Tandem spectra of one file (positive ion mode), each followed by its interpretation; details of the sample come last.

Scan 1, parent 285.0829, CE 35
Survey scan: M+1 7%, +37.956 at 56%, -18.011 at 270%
137.0463|100% C5H5N4O+
Best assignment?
Ion C10H13N4O6+, likely [M+H]+ of C10H12N4O6; structure open. Likely class: Purine nucleosides. Confidence 0.97. Observed at 3.5 min.
Chance of each structure for C10H12N4O6 [M+H]+: 25% O=c1[nH]cnc2c1ncn2C1(O)OC(CO)C(O)C1O; 7% O=c1[nH]cnc2c1ncn2C1OC(C(O)O)C(O)C1O; 68% none of these

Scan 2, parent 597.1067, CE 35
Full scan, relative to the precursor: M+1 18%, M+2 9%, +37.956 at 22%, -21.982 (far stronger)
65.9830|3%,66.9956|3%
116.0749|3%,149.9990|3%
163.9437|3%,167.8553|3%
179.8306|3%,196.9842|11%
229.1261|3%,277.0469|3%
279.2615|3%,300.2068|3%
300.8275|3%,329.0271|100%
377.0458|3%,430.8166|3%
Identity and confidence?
The ion is C20H23KN8NaO10+. This ion alone may not settle the call. Confidence 0.91. Observed at 3.5 min.

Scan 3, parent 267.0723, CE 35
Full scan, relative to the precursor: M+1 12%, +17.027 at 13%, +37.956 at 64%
137.0464|100% C5H5N4O+
What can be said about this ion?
Ion C10H11N4O5+, likely [M+H]+ of C10H10N4O5; structure open. Confidence 0.97. Observed at 3.6 min.
Chance of each structure for C10H10N4O5 [M+H]+: 45% O=CC(CO)OC(C=O)n1cnc2c(=O)[nH]cnc21; 55% none of these

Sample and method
Organism: Vibrio cholerae
Acquired on: Thermo Fusion Orbitrap
Sample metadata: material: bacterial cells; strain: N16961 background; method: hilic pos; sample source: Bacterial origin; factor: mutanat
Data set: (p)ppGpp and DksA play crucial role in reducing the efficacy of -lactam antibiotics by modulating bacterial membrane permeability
